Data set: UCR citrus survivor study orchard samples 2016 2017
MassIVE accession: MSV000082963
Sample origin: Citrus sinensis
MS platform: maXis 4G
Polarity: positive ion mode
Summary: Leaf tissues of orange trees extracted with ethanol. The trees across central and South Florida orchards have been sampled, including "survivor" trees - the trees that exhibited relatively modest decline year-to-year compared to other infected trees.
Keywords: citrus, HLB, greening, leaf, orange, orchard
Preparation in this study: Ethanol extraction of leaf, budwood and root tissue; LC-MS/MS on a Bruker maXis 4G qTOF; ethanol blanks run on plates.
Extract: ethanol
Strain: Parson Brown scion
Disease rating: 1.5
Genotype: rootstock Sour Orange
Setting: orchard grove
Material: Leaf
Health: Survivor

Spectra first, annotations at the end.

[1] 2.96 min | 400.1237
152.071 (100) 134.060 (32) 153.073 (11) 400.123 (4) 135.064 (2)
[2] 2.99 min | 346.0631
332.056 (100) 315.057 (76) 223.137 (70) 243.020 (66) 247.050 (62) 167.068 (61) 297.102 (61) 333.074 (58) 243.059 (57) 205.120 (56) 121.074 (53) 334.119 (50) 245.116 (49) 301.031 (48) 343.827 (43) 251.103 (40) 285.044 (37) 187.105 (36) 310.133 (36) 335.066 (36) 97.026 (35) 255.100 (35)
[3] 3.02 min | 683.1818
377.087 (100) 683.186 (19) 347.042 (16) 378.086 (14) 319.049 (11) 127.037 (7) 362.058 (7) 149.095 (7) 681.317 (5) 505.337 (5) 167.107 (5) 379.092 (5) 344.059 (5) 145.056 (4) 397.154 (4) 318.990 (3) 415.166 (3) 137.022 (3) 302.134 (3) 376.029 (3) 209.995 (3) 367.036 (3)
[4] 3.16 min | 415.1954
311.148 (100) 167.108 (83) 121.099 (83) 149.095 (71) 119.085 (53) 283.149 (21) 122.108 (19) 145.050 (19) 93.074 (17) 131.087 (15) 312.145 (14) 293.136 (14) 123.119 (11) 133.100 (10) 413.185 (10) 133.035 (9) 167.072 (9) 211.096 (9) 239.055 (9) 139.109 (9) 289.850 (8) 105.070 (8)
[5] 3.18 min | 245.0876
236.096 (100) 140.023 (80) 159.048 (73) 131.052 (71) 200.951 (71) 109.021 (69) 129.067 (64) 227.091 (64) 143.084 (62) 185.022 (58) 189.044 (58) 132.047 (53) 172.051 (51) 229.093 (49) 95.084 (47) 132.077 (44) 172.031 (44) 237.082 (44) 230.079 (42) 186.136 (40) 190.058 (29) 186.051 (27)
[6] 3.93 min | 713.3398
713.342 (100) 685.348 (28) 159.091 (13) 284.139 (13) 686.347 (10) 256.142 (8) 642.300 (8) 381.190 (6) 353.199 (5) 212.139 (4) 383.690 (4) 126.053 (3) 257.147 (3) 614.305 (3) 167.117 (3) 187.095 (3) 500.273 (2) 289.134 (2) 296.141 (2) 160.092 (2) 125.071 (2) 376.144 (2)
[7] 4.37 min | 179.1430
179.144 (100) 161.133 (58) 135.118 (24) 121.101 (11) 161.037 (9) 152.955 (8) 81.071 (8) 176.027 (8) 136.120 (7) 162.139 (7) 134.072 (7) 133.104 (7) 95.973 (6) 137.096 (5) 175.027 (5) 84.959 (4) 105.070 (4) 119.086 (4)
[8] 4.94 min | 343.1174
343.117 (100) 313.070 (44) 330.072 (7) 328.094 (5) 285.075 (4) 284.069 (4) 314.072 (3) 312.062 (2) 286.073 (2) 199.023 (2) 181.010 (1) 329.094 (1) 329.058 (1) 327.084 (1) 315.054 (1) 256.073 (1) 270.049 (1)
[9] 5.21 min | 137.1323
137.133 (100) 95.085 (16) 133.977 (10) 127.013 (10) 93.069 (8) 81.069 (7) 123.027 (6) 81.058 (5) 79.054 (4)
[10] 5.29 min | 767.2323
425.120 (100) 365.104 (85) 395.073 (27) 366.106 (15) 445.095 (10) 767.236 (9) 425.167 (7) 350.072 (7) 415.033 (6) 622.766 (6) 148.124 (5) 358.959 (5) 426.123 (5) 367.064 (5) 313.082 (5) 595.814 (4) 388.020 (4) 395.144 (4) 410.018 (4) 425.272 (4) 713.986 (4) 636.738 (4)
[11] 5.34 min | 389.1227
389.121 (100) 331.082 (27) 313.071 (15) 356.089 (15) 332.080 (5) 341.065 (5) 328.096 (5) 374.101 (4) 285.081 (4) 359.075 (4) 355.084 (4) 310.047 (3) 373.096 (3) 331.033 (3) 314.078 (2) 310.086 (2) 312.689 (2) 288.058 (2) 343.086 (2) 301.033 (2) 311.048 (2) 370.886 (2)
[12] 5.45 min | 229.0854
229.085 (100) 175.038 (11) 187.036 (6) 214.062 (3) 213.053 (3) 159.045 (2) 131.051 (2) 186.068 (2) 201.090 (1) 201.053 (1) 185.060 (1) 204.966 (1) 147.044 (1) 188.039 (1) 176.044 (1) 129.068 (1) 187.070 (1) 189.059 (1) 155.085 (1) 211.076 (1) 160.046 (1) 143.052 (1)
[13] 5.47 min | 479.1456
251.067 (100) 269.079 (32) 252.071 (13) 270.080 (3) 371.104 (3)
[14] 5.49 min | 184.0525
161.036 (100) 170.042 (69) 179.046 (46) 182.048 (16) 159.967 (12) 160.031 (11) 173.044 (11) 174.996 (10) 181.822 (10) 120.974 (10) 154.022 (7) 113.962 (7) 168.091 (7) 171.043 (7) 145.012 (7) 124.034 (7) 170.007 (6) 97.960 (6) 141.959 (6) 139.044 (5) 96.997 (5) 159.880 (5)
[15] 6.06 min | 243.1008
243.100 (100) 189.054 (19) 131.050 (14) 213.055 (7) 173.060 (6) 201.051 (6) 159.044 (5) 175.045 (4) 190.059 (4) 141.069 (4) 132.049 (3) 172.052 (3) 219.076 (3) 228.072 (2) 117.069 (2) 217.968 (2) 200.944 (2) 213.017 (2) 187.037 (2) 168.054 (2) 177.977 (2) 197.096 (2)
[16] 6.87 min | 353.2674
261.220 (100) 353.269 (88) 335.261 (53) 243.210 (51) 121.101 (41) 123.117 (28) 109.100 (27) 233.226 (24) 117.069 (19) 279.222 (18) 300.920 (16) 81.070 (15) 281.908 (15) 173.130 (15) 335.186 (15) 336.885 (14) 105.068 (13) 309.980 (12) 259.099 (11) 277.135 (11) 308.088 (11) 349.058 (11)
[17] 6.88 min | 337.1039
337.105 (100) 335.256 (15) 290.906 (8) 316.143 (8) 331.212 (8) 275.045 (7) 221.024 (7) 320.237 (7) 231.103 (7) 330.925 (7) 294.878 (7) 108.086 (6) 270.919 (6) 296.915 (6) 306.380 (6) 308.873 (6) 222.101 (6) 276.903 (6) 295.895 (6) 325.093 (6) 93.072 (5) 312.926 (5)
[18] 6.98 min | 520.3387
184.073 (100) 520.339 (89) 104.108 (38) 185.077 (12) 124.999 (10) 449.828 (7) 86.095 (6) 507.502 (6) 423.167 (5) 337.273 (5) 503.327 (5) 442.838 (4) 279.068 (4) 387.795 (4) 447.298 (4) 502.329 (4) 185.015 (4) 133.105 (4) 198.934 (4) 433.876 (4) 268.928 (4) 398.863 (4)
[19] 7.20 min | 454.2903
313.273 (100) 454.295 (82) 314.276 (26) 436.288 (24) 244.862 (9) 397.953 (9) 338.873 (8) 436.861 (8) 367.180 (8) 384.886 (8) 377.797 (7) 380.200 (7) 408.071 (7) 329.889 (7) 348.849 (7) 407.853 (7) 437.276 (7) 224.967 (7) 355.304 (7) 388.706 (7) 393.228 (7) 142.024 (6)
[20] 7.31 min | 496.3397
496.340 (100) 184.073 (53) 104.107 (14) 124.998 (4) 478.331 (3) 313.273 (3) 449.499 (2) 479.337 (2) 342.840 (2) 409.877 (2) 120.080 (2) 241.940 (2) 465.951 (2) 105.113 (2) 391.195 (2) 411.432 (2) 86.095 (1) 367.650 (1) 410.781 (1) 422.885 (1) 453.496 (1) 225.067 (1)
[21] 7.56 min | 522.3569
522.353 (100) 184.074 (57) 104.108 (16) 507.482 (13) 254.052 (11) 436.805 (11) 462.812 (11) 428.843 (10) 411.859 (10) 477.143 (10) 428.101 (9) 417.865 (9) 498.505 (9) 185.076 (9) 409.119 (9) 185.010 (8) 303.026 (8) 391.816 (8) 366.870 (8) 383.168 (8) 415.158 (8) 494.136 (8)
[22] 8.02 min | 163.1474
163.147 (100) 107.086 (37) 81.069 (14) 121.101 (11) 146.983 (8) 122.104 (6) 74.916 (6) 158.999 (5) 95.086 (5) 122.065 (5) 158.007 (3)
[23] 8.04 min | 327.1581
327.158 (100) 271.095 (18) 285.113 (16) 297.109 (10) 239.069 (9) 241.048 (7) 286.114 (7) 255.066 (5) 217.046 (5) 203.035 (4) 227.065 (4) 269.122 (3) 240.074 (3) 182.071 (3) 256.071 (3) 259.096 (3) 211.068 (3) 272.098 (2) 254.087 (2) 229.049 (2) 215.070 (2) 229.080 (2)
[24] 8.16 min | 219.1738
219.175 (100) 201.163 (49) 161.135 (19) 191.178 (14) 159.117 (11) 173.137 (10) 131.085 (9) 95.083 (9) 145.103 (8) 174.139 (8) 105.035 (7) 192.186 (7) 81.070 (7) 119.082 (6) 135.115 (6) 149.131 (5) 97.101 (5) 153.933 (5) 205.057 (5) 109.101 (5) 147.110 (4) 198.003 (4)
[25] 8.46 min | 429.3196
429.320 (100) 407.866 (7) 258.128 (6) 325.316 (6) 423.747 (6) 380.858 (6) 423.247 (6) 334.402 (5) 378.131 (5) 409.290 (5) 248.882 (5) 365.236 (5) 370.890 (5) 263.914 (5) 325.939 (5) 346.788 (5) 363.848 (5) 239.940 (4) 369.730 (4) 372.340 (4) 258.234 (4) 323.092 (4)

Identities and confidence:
1 (400.1237): C17H22NO10+; most likely C17H21NO10 as [M+H]+. No structure assigned.
Assigned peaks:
- 400.123 = C17H22NO10+ precursor
- 152.071 = C8H10NO2+
- 134.060 = C8H8NO+
Possible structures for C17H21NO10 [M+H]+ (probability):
- 14% CNc1ccccc1C(=O)OC1OC(COC(=O)CC(=O)O)C(O)C(O)C1O (in silico)
- 86% other
2 (346.0631): Unknown.
3 (683.1818): C30H35O18+; most likely C30H34O18 as [M+H]+. No structure assigned.
Assigned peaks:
- 683.186 = C30H35O18+ precursor
- 377.087 = C18H17O9+
- 347.042 = C16H11O9+
- 319.049 = C8H15O13+
- 167.107 = C10H15O2+
- 149.095 = C10H13O+
4 (415.1954): The ion is C20H31O9+.
Assigned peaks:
- 311.148 = C16H23O6+ (C4H8O3 lost)
- 293.136 = C16H21O5+ (C4H10O4 lost)
- 239.055 = C11H11O6+ (C9H20O3 lost)
- 211.096 = C11H15O4+
- 167.108 = C10H15O2+
- 149.095 = C10H13O+
- 145.050 = C6H9O4+
- 119.085 = C9H11+
- 105.070 = C8H9+
5 (245.0876): Unknown.
6 (713.3398): C37H45N8O7+; most likely C37H44N8O7 as [M+H]+. No structure assigned. Class: Carboxylic acids and derivatives.
Assigned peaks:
- 713.342 = C37H45N8O7+ precursor
- 685.348 = C36H45N8O6+ (CO lost)
- 642.300 = C34H40N7O6+ (C3H5NO lost)
- 614.305 = C33H40N7O5+ (C4H5NO2 lost)
- 376.144 = C25H18N3O+
- 284.139 = C16H18N3O2+
- 212.139 = C10H18N3O2+
- 159.091 = C10H11N2+
- 125.071 = C6H9N2O+
Possible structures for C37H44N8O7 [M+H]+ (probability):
- 21% CC1NC(=O)CNC(=O)CNC(=O)C(Cc2ccccc2)NC(=O)C(Cc2c[nH]c3ccccc23)NC(=O)C2CCCN2C(=O)C2CCCN2C1=O (in silico)
- 79% other
7 (179.1430): C12H19O+; most likely C12H18O as [M+H]+. No structure assigned.
Assigned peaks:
- 179.144 = C12H19O+ precursor
- 161.133 = C12H17+ (H2O lost)
- 137.096 = C9H13O+ (C3H6 lost)
- 135.118 = C10H15+ (C2H4O lost)
- 121.101 = C9H13+ (C3H6O lost)
- 119.086 = C9H11+ (C3H8O lost)
- 105.070 = C8H9+ (C4H10O lost)
- 81.071 = C6H9+ (C6H10O lost)
Possible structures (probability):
- 14% Bicyclo[4.3.0]nonan-2-one, 8-isopropylidene-, CC(C)=C1CC2CCCC(=O)C2C1 as [M+H]+
- 10% 6-Dodecen-4-olide, CCCCCC=CCC1CCC(=O)O1 as [M+H-H2O]+
- 8% 4-(2,5-dimethylcyclohexylidene)but-2-enal, CC1CCC(C)C(=CC=CC=O)C1 as [M+H]+
- 68% other
8 (343.1174): [M+H]+ of C19H18O6: 6-Demethoxytangeretin, COc1ccc(-c2cc(=O)c3c(OC)cc(OC)c(OC)c3o2)cc1, or an isomer much like it.
Assigned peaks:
- 343.117 = C19H19O6+ precursor
- 313.070 = C17H13O6+ (C2H6 lost)
- 285.075 = C16H13O5+ (C3H6O lost)
Possible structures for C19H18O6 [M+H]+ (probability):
- 25% 6-Demethoxytangeretin, COc1ccc(-c2cc(=O)c3c(OC)cc(OC)c(OC)c3o2)cc1
- 8% Scutellarein tetramethyl ether, COc1ccc(-c2cc(=O)c3c(OC)c(OC)c(OC)cc3o2)cc1
- 67% other
9 (137.1323): The ion is C10H17+.
Assigned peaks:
- 137.133 = C10H17+ precursor
- 95.085 = C7H11+ (C3H6 lost)
- 93.069 = C7H9+ (C3H8 lost)
- 81.069 = C6H9+ (C4H8 lost)
- 79.054 = C6H7+ (C4H10 lost)
10 (767.2323): The ion is C40H40NaO14+.
Assigned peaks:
- 767.236 = C40H40NaO14+ precursor
- 425.167 = C17H29O12+
- 313.082 = C19H14NaO3+
Possible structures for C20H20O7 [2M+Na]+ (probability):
- 17% Tangeritin, COc1ccc(-c2cc(=O)c3c(OC)c(OC)c(OC)c(OC)c3o2)cc1
- 83% other
11 (389.1227): [M+H]+ of C20H20O8: Artemetin, COc1ccc(-c2oc3cc(OC)c(OC)c(O)c3c(=O)c2OC)cc1OC, or an isomer much like it.
Assigned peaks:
- 389.121 = C20H21O8+ precursor
- 359.075 = C18H15O8+ (C2H6 lost)
- 355.084 = C19H15O7+ (CH6O lost)
- 341.065 = C18H13O7+ (C2H8O lost)
- 331.082 = C17H15O7+ (C3H6O lost)
- 313.071 = C17H13O6+ (C3H8O2 lost)
- 301.033 = C15H9O7+ (C5H12O lost)
Possible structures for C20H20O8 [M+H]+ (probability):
- 21% Artemetin, COc1ccc(-c2oc3cc(OC)c(OC)c(O)c3c(=O)c2OC)cc1OC
- 79% other
12 (229.0854): C14H13O3+; most likely C14H12O3 as [M+H]+. No structure assigned.
Assigned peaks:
- 229.085 = C14H13O3+ precursor
- 213.053 = C13H9O3+ (CH4 lost)
- 211.076 = C14H11O2+ (H2O lost)
- 201.090 = C13H13O2+ (CO lost)
- 201.053 = C12H9O3+ (C2H4 lost)
- 185.060 = C12H9O2+ (C2H4O lost)
- 175.038 = C10H7O3+ (C4H6 lost)
- 159.045 = C10H7O2+ (C4H6O lost)
- 155.085 = C12H11+ (C2H2O3 lost)
- 147.044 = C9H7O2+ (C5H6O lost)
Possible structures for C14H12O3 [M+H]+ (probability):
- 19% Seselin, CC1(C)C=Cc2c(ccc3ccc(=O)oc23)O1
- 11% Xanthyletin, CC1(C)C=Cc2cc3ccc(=O)oc3cc2O1
- 70% other
13 (479.1456): The ion is C28H24NaO6+.
Assigned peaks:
- 251.067 = C14H12NaO3+
14 (184.0525): Unassigned.
15 (243.1008): The ion is C15H15O3+.
Assigned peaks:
- 243.100 = C15H15O3+ precursor
- 213.055 = C13H9O3+ (C2H6 lost)
- 197.096 = C14H13O+ (CH2O2 lost)
- 189.054 = C11H9O3+ (C4H6 lost)
- 173.060 = C11H9O2+ (C4H6O lost)
- 159.044 = C10H7O2+ (C5H8O lost)
- 141.069 = C11H9+ (C4H6O3 lost)
- 131.050 = C9H7O+ (C6H8O2 lost)
- 117.069 = C9H9+ (C6H6O3 lost)
16 (353.2674): The ion is C21H37O4+.
Assigned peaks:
- 353.269 = C21H37O4+ precursor
- 261.220 = C18H29O+ (C3H8O3 lost)
- 243.210 = C18H27+ (C3H10O4 lost)
- 233.226 = C17H29+ (C4H8O4 lost)
- 123.117 = C9H15+
- 121.101 = C9H13+
- 117.069 = C9H9+
- 109.100 = C8H13+
- 81.070 = C6H9+
17 (337.1039): No confident match or formula.
18 (520.3387): Level 3: LPC 18:2 | C26H50NO7P | [M+H]+.
Assigned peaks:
- 520.339 = C26H51NO7P+ precursor
- 502.329 = C26H49NO6P+ (H2O lost)
- 337.273 = C21H37O3+ (C5H14NO4P lost)
- 184.073 = C5H15NO4P+
- 124.999 = C2H6O4P+
- 104.108 = C5H14NO+
- 86.095 = C5H12N+
19 (454.2903): LPE 16:0, C21H44NO7P, [M+H]+; lysophosphatidylethanolamine by its class-specific fragments.
Assigned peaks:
- 454.295 = C21H45NO7P+ precursor
- 313.273 = C19H37O3+ (C2H8NO4P lost)
20 (496.3397): LPC 16:0, C24H50NO7P, [M+H]+; lysophosphatidylcholine by its class-specific fragments.
Assigned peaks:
- 496.340 = C24H51NO7P+ precursor
- 478.331 = C24H49NO6P+ (H2O lost)
- 313.273 = C19H37O3+ (C5H14NO4P lost)
- 184.073 = C5H15NO4P+
- 124.998 = C2H6O4P+
- 104.107 = C5H14NO+
21 (522.3569): LPC 18:1, C26H52NO7P, [M+H]+; lysophosphatidylcholine by its class-specific fragments.
Assigned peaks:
- 522.353 = C26H53NO7P+ precursor
- 104.108 = C5H14NO+
22 (163.1474): The ion is C12H19+.
Assigned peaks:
- 163.147 = C12H19+ precursor
- 121.101 = C9H13+ (C3H6 lost)
- 107.086 = C8H11+ (C4H8 lost)
- 95.086 = C7H11+ (C5H8 lost)
- 81.069 = C6H9+ (C6H10 lost)
23 (327.1581): C20H23O4+; most likely C20H22O4 as [M+H]+. No structure assigned.
Assigned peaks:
- 327.158 = C20H23O4+ precursor
- 285.113 = C17H17O4+ (C3H6 lost)
- 271.095 = C16H15O4+ (C4H8 lost)
- 259.096 = C15H15O4+ (C5H8 lost)
- 255.066 = C15H11O4+ (C5H12 lost)
- 241.048 = C14H9O4+ (C6H14 lost)
- 239.069 = C15H11O3+ (C5H12O lost)
- 229.049 = C13H9O4+ (C7H14 lost)
- 215.070 = C13H11O3+ (C7H12O lost)
- 203.035 = C11H7O4+ (C9H16 lost)
Possible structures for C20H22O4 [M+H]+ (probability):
- 22% Dentatin, C=CC(C)(C)c1c2c(c(OC)c3ccc(=O)oc13)C=CC(C)(C)O2
- 17% C=CC(C)(C)c1c(OC)c2c(c3ccc(=O)oc13)OC(C)(C)C=C2
- 61% other
24 (219.1738): The ion is C15H23O+.
Assigned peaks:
- 219.175 = C15H23O+ precursor
- 201.163 = C15H21+ (H2O lost)
- 191.178 = C14H23+ (CO lost)
- 159.117 = C12H15+ (C3H8O lost)
- 149.131 = C11H17+ (C4H6O lost)
- 131.085 = C10H11+ (C5H12O lost)
- 109.101 = C8H13+ (C7H10O lost)
- 105.035 = C7H5O+ (C8H18 lost)
- 97.101 = C7H13+ (C8H10O lost)
- 81.070 = C6H9+ (C9H14O lost)
25 (429.3196): Unknown.
